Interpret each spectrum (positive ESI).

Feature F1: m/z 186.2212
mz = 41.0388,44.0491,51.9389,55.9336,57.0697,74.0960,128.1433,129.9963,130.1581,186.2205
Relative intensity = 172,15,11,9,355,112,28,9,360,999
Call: Ion formula C12H28N+; adduct and structure open. Class: Organonitrogen compounds.
Peak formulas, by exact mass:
41.0388 = C3H5+
44.0491 = C2H6N+
57.0697 = C4H9+
74.0960 = C4H12N+
128.1433 = C8H18N+ loss of C4H10
130.1581 = C8H20N+ loss of C4H8
186.2205 = C12H28N+ precursor

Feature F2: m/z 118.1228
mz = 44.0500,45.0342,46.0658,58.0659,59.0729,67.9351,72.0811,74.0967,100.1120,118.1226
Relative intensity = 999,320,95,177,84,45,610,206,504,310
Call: Putatively N,N-Diethylethanolamine (C6H15NO, [M+H]+): CCN(CC)CCO Stereochemistry is not determined. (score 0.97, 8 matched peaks).
Peak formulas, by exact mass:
44.0500 = C2H6N+ loss of C4H10O
45.0342 = C2H5O+ loss of C4H11N
46.0658 = C2H8N+ loss of C4H8O
58.0659 = C3H8N+ loss of C3H8O
72.0811 = C4H10N+ loss of C2H6O
74.0967 = C4H12N+ loss of C2H4O
100.1120 = C6H14N+ loss of H2O
118.1226 = C6H16NO+ precursor

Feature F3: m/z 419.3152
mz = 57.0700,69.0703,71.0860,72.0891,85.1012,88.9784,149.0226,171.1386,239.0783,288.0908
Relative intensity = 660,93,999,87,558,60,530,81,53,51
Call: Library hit: Bis(3,5,5-trimethylhexyl) phthalate; C26H42O4; [M+H]+; C(C)(CCOC(=O)c1ccccc1C(=O)OCCC(C)CC(C)(C)C)CC(C)(C)C. Isomers are not excluded. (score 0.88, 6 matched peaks).
Peak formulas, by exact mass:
57.0700 = C4H9+
71.0860 = C5H11+
85.1012 = C6H13+
149.0226 = C8H5O3+

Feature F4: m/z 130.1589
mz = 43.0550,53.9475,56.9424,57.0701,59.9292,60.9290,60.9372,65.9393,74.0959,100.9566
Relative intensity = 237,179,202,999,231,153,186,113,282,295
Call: Ion formula C8H20N+; adduct and structure open. Class: Organonitrogen compounds.
Peak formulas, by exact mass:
43.0550 = C3H7+ loss of C5H13N
57.0701 = C4H9+ loss of C4H11N
74.0959 = C4H12N+ loss of C4H8

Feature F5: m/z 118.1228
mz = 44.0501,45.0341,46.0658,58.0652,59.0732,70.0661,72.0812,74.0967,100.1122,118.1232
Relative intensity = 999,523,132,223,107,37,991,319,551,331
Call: [M+H]+ of N,N-Diethylethanolamine (C6H15NO); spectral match. CCN(CC)CCO A positional isomer or stereoisomer could give the same spectrum. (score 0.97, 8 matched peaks).
Peak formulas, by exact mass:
44.0501 = C2H6N+ loss of C4H10O
45.0341 = C2H5O+ loss of C4H11N
46.0658 = C2H8N+ loss of C4H8O
58.0652 = C3H8N+ loss of C3H8O
72.0812 = C4H10N+ loss of C2H6O
74.0967 = C4H12N+ loss of C2H4O
100.1122 = C6H14N+ loss of H2O
118.1232 = C6H16NO+ precursor

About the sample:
Source: Homo sapiens
Acquired on: 6545 Q-TOF LC/MS
Title: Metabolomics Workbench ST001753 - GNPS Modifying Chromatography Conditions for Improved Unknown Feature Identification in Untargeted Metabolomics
Keywords: GNPS
